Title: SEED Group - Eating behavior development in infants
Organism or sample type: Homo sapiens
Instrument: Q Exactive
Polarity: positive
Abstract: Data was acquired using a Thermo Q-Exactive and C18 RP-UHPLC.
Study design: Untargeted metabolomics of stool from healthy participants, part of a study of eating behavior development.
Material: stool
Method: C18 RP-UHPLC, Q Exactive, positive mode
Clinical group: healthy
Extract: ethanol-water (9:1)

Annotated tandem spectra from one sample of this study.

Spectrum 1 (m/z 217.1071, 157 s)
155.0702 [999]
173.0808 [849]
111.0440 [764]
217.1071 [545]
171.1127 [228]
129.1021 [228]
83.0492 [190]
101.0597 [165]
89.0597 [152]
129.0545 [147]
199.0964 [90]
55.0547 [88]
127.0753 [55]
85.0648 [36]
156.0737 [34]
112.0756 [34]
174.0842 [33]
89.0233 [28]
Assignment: The ion is best explained as C10H17O5+.
Peaks: m/z 55.0547 C4H7+; m/z 83.0492 C5H7O+; m/z 89.0597 C4H9O2+; m/z 101.0597 C5H9O2+; m/z 111.0440 C6H7O2+; m/z 127.0753 C7H11O2+ (loss of C3H6O3); m/z 129.0545 C6H9O3+ (loss of C4H8O2); m/z 155.0702 C8H11O3+ (loss of C2H6O2); m/z 173.0808 C8H13O4+ (loss of C2H4O); m/z 199.0964 C10H15O4+ (loss of H2O); m/z 217.1071 C10H17O5+ (precursor)

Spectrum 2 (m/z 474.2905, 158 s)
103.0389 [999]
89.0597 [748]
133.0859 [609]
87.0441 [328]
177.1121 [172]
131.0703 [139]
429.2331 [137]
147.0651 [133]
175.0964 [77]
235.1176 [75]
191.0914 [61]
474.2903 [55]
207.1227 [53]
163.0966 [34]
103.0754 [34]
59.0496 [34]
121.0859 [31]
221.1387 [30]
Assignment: Ion C20H44NO11+, likely [M+NH4]+ of C20H40O11; structure open.
Chance of each structure for C20H40O11 [M+NH4]+: CCOC(=O)COCCOCCOCCOCCOCCOCCOCCOCCO (in silico) 0.19; something else 0.81
Peaks: m/z 87.0441 C4H7O2+; m/z 89.0597 C4H9O2+; m/z 103.0389 C4H7O3+; m/z 131.0703 C6H11O3+; m/z 147.0651 C6H11O4+; m/z 175.0964 C8H15O4+; m/z 177.1121 C8H17O4+; m/z 191.0914 C8H15O5+; m/z 207.1227 C9H19O5+; m/z 235.1176 C10H19O6+; m/z 429.2331 C18H37O11+ (loss of C2H7N); m/z 474.2903 C20H44NO11+ (precursor)

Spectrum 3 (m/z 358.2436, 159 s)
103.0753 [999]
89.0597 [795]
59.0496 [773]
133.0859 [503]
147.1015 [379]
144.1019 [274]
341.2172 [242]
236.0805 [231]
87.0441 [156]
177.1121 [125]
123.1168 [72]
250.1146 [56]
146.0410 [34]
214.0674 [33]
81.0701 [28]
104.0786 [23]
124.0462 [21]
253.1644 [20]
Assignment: Composition C15H36NO8+; not identified further. Likely class: Organooxygen compounds.
Peaks: m/z 59.0496 C3H7O+; m/z 87.0441 C4H7O2+; m/z 89.0597 C4H9O2+; m/z 103.0753 C5H11O2+; m/z 123.1168 C9H15+; m/z 147.1015 C7H15O3+; m/z 177.1121 C8H17O4+; m/z 341.2172 C15H33O8+ (loss of NH3)

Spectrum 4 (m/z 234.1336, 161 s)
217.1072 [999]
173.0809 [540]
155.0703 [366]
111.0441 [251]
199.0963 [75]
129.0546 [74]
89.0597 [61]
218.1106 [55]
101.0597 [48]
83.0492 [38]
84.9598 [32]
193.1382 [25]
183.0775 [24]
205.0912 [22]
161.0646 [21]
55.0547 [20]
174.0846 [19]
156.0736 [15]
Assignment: Composition C10H20NO5+; not identified further.
Peaks: m/z 89.0597 C4H9O2+; m/z 101.0597 C5H9O2+; m/z 111.0441 C6H7O2+; m/z 129.0546 C6H9O3+; m/z 155.0703 C8H11O3+ (loss of C2H9NO2); m/z 173.0809 C8H13O4+ (loss of C2H7NO); m/z 199.0963 C10H15O4+ (loss of H2O + NH3); m/z 217.1072 C10H17O5+ (loss of NH3)

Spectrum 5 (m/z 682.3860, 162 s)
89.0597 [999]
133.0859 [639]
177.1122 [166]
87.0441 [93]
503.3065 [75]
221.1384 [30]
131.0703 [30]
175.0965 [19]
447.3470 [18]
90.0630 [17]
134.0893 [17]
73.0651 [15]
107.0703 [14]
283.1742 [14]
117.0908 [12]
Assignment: Ion C28H60NO17+, likely [M+NH4]+ of C28H56O17; structure open. Likely class: Organooxygen compounds.
Chance of each structure for C28H56O17 [M+NH4]+: OCCOCCOCCOCCOCCOCCOCCOCCOCCOCCOCCOC1OC(CO)C(O)C(O)C1O (in silico) 0.16; something else 0.84
Peaks: m/z 87.0441 C4H7O2+; m/z 89.0597 C4H9O2+; m/z 177.1122 C8H17O4+; m/z 503.3065 C22H47O12+

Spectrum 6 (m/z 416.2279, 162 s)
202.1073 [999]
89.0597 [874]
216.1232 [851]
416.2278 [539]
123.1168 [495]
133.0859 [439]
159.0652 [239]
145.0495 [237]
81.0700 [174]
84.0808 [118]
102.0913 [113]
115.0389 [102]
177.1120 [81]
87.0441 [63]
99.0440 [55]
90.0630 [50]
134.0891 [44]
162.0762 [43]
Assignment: Ion C20H34NO8+, likely [M+H]+ of C20H33NO8; structure open.
Peaks: m/z 81.0700 C6H9+; m/z 84.0808 C5H10N+; m/z 87.0441 C4H7O2+; m/z 89.0597 C4H9O2+; m/z 99.0440 C5H7O2+; m/z 102.0913 C5H12NO+; m/z 115.0389 C5H7O3+; m/z 123.1168 C9H15+; m/z 145.0495 C6H9O4+; m/z 159.0652 C7H11O4+; m/z 162.0762 C6H12NO4+; m/z 177.1120 C8H17O4+; m/z 202.1073 C9H16NO4+; m/z 216.1232 C10H18NO4+; m/z 416.2278 C20H34NO8+ (precursor)

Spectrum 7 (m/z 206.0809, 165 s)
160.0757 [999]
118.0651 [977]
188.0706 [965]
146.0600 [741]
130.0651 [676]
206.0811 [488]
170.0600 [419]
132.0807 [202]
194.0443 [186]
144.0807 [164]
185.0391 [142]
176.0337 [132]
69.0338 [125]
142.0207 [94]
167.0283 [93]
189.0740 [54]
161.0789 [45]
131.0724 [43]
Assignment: [M+H]+, C11H11NO3, C(O)(Cc1c[nH]c2ccccc12)C(=O)O, Indolelactic acid [level 2]. Class: Organoheterocyclic compounds / Indoles and derivatives.
Peaks: m/z 118.0651 C8H8N+ (*c1c[nH]c2ccccc12); m/z 130.0651 C9H8N+ indolylmethyl (quinolinium); m/z 132.0807 C9H10N+ (*Cc1c[nH]c2ccccc12); m/z 144.0807 C10H10N+ (loss of CH2O3); m/z 146.0600 C9H8NO+ (loss of C2H4O2); m/z 160.0757 C10H10NO+ (loss of CH2O2); m/z 170.0600 C11H8NO+ (loss of 2 H2O); m/z 188.0706 C11H10NO2+ (loss of H2O); m/z 206.0811 C11H12NO3+ (precursor)

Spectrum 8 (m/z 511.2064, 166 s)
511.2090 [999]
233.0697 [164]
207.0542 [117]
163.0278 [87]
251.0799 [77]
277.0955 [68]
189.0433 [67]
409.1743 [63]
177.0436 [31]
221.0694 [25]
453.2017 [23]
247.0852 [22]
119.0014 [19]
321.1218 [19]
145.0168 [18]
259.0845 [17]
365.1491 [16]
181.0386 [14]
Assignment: Unknown.

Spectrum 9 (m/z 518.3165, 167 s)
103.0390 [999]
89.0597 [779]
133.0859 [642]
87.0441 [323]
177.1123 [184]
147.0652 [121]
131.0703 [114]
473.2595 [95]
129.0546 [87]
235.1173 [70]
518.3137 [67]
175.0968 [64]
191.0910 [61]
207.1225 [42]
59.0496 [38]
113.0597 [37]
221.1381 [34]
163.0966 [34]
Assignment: Ion C22H48NO12+, likely [M+NH4]+ of C22H44O12; structure open. Likely class: Carboxylic acids and derivatives.
Chance of each structure for C22H44O12 [M+NH4]+: CCOC(=O)COCCOCCOCCOCCOCCOCCOCCOCCOCCO (in silico) 0.20; COC(=O)CCOCCOCCOCCOCCOCCOCCOCCOCCOCCO 0.03; something else 0.77
Peaks: m/z 87.0441 C4H7O2+; m/z 89.0597 C4H9O2+; m/z 103.0390 C4H7O3+; m/z 129.0546 C6H9O3+; m/z 131.0703 C6H11O3+; m/z 147.0652 C6H11O4+; m/z 175.0968 C8H15O4+; m/z 177.1123 C8H17O4+; m/z 191.0910 C8H15O5+; m/z 207.1225 C9H19O5+; m/z 235.1173 C10H19O6+; m/z 473.2595 C20H41O12+ (loss of C2H7N); m/z 518.3137 C22H48NO12+ (precursor)

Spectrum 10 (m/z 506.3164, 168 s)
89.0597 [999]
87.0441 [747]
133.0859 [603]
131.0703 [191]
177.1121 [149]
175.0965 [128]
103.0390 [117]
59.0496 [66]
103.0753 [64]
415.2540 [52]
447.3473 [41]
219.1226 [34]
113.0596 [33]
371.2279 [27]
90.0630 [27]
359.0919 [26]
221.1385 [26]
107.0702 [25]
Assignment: Ion C21H48NO12+, likely [M+NH4]+ of C21H44O12; structure open. Likely class: Organooxygen compounds.
Peaks: m/z 59.0496 C3H7O+; m/z 87.0441 C4H7O2+; m/z 89.0597 C4H9O2+; m/z 103.0390 C4H7O3+; m/z 103.0753 C5H11O2+; m/z 131.0703 C6H11O3+; m/z 175.0965 C8H15O4+; m/z 177.1121 C8H17O4+; m/z 415.2540 C18H39O10+ (loss of C3H9NO2)

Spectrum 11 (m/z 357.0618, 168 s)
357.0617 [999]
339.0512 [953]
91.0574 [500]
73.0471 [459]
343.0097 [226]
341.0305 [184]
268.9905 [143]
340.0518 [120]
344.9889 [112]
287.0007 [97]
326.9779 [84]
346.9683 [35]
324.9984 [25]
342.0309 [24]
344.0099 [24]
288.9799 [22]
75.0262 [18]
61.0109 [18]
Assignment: Unassigned.

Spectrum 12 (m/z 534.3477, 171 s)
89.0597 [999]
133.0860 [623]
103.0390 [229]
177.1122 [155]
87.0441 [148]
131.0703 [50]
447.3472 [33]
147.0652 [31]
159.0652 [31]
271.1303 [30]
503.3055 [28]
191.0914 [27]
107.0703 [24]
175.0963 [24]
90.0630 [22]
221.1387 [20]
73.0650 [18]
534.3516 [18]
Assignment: Ion C23H52NO12+, likely [M+NH4]+ of C23H48O12; structure open. Likely class: Organooxygen compounds.
Chance of each structure for C23H48O12 [M+NH4]+: CC(O)COCCOCCOCCOCCOCCOCCOCCOCCOCCOCCO 0.30; COCCOCCOCCOCCOCCOCCOCCOCCOCCOCCOCCO 0.28; OCCCOCCOCCOCCOCCOCCOCCOCCOCCOCCOCCO 0.12; CC(CO)OCCOCCOCCOCCOCCOCCOCCOCCOCCOCCO (in silico) 0.03; something else 0.27
Peaks: m/z 87.0441 C4H7O2+; m/z 89.0597 C4H9O2+; m/z 103.0390 C4H7O3+; m/z 131.0703 C6H11O3+; m/z 177.1122 C8H17O4+; m/z 534.3516 C23H52NO12+ (precursor)

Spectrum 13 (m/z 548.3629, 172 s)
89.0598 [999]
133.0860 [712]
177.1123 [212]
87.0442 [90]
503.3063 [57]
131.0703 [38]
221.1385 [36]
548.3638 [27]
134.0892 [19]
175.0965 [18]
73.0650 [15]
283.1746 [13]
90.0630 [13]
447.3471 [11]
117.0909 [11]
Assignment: Ion C24H54NO12+, likely [M+NH4]+ of C24H50O12; structure open. Likely class: Organooxygen compounds.
Chance of each structure for C24H50O12 [M+NH4]+: CCOCCOCCOCCOCCOCCOCCOCCOCCOCCOCCOCCO (in silico) 0.13; something else 0.87
Peaks: m/z 87.0442 C4H7O2+; m/z 89.0598 C4H9O2+; m/z 177.1123 C8H17O4+; m/z 503.3063 C22H47O12+ (loss of C2H7N); m/z 548.3638 C24H54NO12+ (precursor)

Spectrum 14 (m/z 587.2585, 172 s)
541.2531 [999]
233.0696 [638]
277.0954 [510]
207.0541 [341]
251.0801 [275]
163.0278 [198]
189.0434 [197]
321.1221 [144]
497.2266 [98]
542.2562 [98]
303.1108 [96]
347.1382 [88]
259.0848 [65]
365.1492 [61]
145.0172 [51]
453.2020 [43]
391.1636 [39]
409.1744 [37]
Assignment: No confident match or formula.

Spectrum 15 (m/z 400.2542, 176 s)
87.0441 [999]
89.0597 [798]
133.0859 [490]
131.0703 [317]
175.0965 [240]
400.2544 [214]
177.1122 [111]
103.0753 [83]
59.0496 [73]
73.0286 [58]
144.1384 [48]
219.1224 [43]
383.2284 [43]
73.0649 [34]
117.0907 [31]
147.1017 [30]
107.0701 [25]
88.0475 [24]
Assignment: Ion C17H38NO9+, likely [M+NH4]+ of C17H34O9; structure open.
Chance of each structure for C17H34O9 [M+NH4]+: COCCOCCOCCOCCOCCOCCOCCC(=O)OC 0.30; something else 0.70
Peaks: m/z 59.0496 C3H7O+; m/z 73.0286 C3H5O2+; m/z 87.0441 C4H7O2+; m/z 89.0597 C4H9O2+; m/z 103.0753 C5H11O2+; m/z 131.0703 C6H11O3+; m/z 175.0965 C8H15O4+; m/z 177.1122 C8H17O4+; m/z 219.1224 C10H19O5+; m/z 383.2284 C17H35O9+ (loss of NH3); m/z 400.2544 C17H38NO9+ (precursor)

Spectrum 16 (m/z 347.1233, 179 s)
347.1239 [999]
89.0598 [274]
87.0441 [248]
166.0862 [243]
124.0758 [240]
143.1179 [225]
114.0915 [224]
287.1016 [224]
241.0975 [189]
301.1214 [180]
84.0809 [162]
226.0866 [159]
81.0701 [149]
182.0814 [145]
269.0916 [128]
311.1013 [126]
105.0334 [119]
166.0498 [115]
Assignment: Ion formula probably C17H19N2O6+.
Peaks: m/z 81.0701 C6H9+; m/z 84.0809 C5H10N+; m/z 87.0441 C4H7O2+; m/z 89.0598 C4H9O2+; m/z 105.0334 C7H5O+; m/z 114.0915 C6H12NO+; m/z 124.0758 C7H10NO+; m/z 166.0498 C8H8NO3+; m/z 166.0862 C9H12NO2+; m/z 182.0814 C9H12NO3+; m/z 226.0866 C14H12NO2+; m/z 241.0975 C14H13N2O2+; m/z 269.0916 C15H13N2O3+ (loss of C2H6O3); m/z 287.1016 C15H15N2O4+ (loss of C2H4O2); m/z 347.1239 C17H19N2O6+ (precursor)

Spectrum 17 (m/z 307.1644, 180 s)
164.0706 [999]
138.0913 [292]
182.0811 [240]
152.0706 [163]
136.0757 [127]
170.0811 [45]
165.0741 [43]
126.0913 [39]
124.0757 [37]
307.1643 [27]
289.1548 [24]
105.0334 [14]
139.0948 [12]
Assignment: Composition C16H23N2O4+; not identified further.
Peaks: m/z 136.0757 C8H10NO+; m/z 138.0913 C8H12NO+; m/z 152.0706 C8H10NO2+; m/z 164.0706 C9H10NO2+; m/z 170.0811 C8H12NO3+; m/z 182.0811 C9H12NO3+; m/z 307.1643 C16H23N2O4+ (precursor)

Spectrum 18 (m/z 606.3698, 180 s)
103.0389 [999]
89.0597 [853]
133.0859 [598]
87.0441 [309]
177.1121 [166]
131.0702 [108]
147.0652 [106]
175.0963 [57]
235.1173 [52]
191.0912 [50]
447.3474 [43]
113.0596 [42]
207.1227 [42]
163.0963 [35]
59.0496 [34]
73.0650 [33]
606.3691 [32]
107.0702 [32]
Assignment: Ion C26H56NO14+, likely [M+NH4]+ of C26H52O14; structure open.
Chance of each structure for C26H52O14 [M+NH4]+: CCOC(=O)COCCOCCOCCOCCOCCOCCOCCOCCOCCOCCOCCO (in silico) 0.11; COC(=O)CCOCCOCCOCCOCCOCCOCCOCCOCCOCCOCCOCCO 0.06; something else 0.83
Peaks: m/z 87.0441 C4H7O2+; m/z 89.0597 C4H9O2+; m/z 103.0389 C4H7O3+; m/z 113.0596 C6H9O2+; m/z 131.0702 C6H11O3+; m/z 147.0652 C6H11O4+; m/z 175.0963 C8H15O4+; m/z 177.1121 C8H17O4+; m/z 191.0912 C8H15O5+; m/z 207.1227 C9H19O5+; m/z 235.1173 C10H19O6+; m/z 606.3691 C26H56NO14+ (precursor)

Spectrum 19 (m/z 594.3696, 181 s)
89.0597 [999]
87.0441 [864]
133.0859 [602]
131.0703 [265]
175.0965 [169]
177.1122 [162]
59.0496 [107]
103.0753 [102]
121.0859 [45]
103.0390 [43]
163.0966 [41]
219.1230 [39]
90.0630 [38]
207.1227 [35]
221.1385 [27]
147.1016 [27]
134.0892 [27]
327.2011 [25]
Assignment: Ion C25H56NO14+, likely [M+NH4]+ of C25H52O14; structure open.
Peaks: m/z 59.0496 C3H7O+; m/z 87.0441 C4H7O2+; m/z 89.0597 C4H9O2+; m/z 103.0390 C4H7O3+; m/z 103.0753 C5H11O2+; m/z 121.0859 C5H13O3+; m/z 131.0703 C6H11O3+; m/z 163.0966 C7H15O4+; m/z 175.0965 C8H15O4+; m/z 177.1122 C8H17O4+

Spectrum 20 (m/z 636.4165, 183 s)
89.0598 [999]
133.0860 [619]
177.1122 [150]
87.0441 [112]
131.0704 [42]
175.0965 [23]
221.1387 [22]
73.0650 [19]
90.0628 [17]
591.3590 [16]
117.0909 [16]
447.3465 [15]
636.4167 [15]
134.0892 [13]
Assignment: Ion C28H62NO14+, likely [M+NH4]+ of C28H58O14; structure open. Likely class: Organooxygen compounds.
Chance of each structure for C28H58O14 [M+NH4]+: CCOCCOCCOCCOCCOCCOCCOCCOCCOCCOCCOCCOCCOCCO 0.19; OCCOCCOCCOCCOCCOCCOCCCCOCCOCCOCCOCCOCCOCCO (in silico) 0.13; something else 0.68
Peaks: m/z 87.0441 C4H7O2+; m/z 89.0598 C4H9O2+; m/z 131.0704 C6H11O3+; m/z 177.1122 C8H17O4+; m/z 636.4167 C28H62NO14+ (precursor)

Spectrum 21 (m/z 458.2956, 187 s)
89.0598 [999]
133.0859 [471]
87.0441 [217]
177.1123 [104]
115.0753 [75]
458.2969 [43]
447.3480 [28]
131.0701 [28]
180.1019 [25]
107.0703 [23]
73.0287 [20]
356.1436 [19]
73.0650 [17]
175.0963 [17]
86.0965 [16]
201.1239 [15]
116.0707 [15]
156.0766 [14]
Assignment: Ion C20H44NO10+, likely [M+NH4]+ of C20H40O10; structure open. Likely class: Organooxygen compounds.
Chance of each structure: 1,4,7,10,13,16,19,22,25,28-decaoxacyclotriacontane, C1COCCOCCOCCOCCOCCOCCOCCOCCOCCO1 as [M+NH4]+ 0.15; NCCOCCOCCOCCOCCOCCOCCOCCOCCOCCO as [M+H]+ 0.11; C=COCCOCCOCCOCCOCCOCCOCCOCCOCCO as [M+NH4]+ (in silico) 0.08; something else 0.66
Peaks: m/z 87.0441 C4H7O2+; m/z 89.0598 C4H9O2+; m/z 115.0753 C6H11O2+; m/z 177.1123 C8H17O4+; m/z 458.2969 C20H44NO10+ (precursor)

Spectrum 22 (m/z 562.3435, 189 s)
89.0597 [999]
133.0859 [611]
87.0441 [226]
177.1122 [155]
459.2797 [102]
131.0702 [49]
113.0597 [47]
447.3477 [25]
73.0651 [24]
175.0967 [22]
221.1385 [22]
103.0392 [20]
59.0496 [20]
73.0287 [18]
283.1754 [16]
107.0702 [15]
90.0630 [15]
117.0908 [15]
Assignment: Ion C24H52NO13+, likely [M+NH4]+ of C24H48O13; structure open.
Chance of each structure for C24H48O13 [M+NH4]+: COC(=O)CCOCCOCCOCCOCCOCCOCCOCCOCCOCCOCCO 0.40; O=C(O)CCCOCCOCCOCCOCCOCCOCCOCCOCCOCCOCCO (in silico) 0.04; something else 0.56
Peaks: m/z 87.0441 C4H7O2+; m/z 89.0597 C4H9O2+; m/z 113.0597 C6H9O2+; m/z 131.0702 C6H11O3+; m/z 177.1122 C8H17O4+; m/z 459.2797 C20H43O11+

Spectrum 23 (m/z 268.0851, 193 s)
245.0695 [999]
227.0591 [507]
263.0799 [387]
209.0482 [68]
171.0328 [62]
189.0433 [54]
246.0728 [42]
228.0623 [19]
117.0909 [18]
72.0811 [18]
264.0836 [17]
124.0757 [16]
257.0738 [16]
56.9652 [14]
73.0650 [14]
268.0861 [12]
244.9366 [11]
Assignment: No confident match or formula.

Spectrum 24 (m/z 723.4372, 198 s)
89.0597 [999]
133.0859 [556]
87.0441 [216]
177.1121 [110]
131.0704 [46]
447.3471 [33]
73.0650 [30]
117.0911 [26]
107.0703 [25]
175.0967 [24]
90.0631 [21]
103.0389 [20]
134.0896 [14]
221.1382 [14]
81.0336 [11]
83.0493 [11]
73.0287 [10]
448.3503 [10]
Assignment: C32H66O17, seen as [M+H]+; assigned to HO-PEG16-OH, OCCOCCOCCOCCOCCOCCOCCOCCOCCOCCOCCOCCOCCOCCOCCOCCO. Likely class: Organooxygen compounds.
Chance of each structure for C32H66O17 [M+H]+: HO-PEG16-OH, OCCOCCOCCOCCOCCOCCOCCOCCOCCOCCOCCOCCOCCOCCOCCOCCO 0.95; something else 0.05
Peaks: m/z 87.0441 C4H7O2+; m/z 89.0597 C4H9O2+ (*CCOCCO); m/z 131.0704 C6H11O3+; m/z 177.1121 C8H17O4+ (*CCOCCOCCOCCO)

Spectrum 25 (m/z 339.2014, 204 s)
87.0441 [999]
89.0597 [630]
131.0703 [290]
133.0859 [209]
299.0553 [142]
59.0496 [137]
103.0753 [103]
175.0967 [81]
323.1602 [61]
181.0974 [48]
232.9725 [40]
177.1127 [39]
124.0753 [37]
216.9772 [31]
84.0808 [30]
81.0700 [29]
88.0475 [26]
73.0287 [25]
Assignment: Ion C15H31O8+, likely [M+H]+ of C15H30O8; structure open.
Chance of each structure for C15H30O8 [M+H]+: COCCOCCOCCOCCOCCOCCC(=O)OC 0.32; something else 0.68
Peaks: m/z 59.0496 C3H7O+; m/z 87.0441 C4H7O2+; m/z 89.0597 C4H9O2+; m/z 103.0753 C5H11O2+; m/z 131.0703 C6H11O3+; m/z 175.0967 C8H15O4+

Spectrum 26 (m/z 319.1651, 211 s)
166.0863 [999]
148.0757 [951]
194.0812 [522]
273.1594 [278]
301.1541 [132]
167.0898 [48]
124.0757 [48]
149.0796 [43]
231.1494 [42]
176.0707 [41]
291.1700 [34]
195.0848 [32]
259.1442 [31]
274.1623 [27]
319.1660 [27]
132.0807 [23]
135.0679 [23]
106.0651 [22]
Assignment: Ion C17H23N2O4+, likely [M+H]+ of C17H22N2O4; structure open.
Peaks: m/z 124.0757 C7H10NO+; m/z 148.0757 C9H10NO+; m/z 166.0863 C9H12NO2+; m/z 176.0707 C10H10NO2+; m/z 194.0812 C10H12NO3+; m/z 231.1494 C14H19N2O+ (loss of C3H4O3); m/z 273.1594 C16H21N2O2+ (loss of CH2O2); m/z 301.1541 C17H21N2O3+ (loss of H2O); m/z 319.1660 C17H23N2O4+ (precursor)

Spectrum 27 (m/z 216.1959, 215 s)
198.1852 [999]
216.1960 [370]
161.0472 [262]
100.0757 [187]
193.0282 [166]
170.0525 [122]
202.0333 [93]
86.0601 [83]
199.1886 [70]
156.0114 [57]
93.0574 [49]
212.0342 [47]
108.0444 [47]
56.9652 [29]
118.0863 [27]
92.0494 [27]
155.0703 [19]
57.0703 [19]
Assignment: Ion C12H26NO2+, likely [M+H]+ of C12H25NO2; structure open.
Peaks: m/z 86.0601 C4H8NO+; m/z 100.0757 C5H10NO+; m/z 198.1852 C12H24NO+ (loss of H2O); m/z 216.1960 C12H26NO2+ (precursor)

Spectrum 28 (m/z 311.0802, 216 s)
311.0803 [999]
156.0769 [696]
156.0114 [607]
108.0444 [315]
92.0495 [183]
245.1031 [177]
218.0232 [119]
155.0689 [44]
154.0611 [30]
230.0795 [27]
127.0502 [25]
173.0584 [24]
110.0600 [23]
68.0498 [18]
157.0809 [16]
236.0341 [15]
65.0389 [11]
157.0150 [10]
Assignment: Sulfadimethoxine, C12H14N4O4S, [M+H]+, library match (level 2). SMILES COc1cc(NS(=O)(=O)c2ccc(N)cc2)nc(OC)n1 Ambiguous: Sulfadoxine (COc1ncnc(NS(=O)(=O)c2ccc(N)cc2)c1OC) fits too. Compound class: Benzenoids > Benzene and substituted derivatives.
Peaks: m/z 65.0389 C5H5+; m/z 92.0495 C6H6N+; m/z 108.0444 C6H6NO+; m/z 110.0600 C6H8NO+; m/z 127.0502 C5H7N2O2+; m/z 154.0611 C6H8N3O2+; m/z 156.0114 C6H6NO2S+; m/z 156.0769 C6H10N3O2+; m/z 218.0232 C6H8N3O4S+ (loss of C6H7N); m/z 245.1031 C12H13N4O2+ (loss of H2O2S); m/z 311.0803 C12H15N4O4S+ (precursor)

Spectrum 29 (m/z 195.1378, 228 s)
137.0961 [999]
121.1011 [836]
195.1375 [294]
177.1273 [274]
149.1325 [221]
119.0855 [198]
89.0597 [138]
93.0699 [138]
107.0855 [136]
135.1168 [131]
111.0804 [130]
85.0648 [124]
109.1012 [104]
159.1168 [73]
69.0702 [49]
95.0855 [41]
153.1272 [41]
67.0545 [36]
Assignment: Composition C12H19O2+; not identified further.
Peaks: m/z 69.0702 C5H9+; m/z 85.0648 C5H9O+; m/z 93.0699 C7H9+; m/z 95.0855 C7H11+; m/z 107.0855 C8H11+ (loss of C4H8O2); m/z 109.1012 C8H13+ (loss of C4H6O2); m/z 111.0804 C7H11O+ (loss of C5H8O); m/z 119.0855 C9H11+ (loss of C3H8O2); m/z 121.1011 C9H13+ (loss of C3H6O2); m/z 135.1168 C10H15+ (loss of C2H4O2); m/z 137.0961 C9H13O+ (loss of C3H6O); m/z 149.1325 C11H17+ (loss of CH2O2); m/z 153.1272 C10H17O+ (loss of C2H2O); m/z 159.1168 C12H15+ (loss of 2 H2O); m/z 177.1273 C12H17O+ (loss of H2O); m/z 195.1375 C12H19O2+ (precursor)
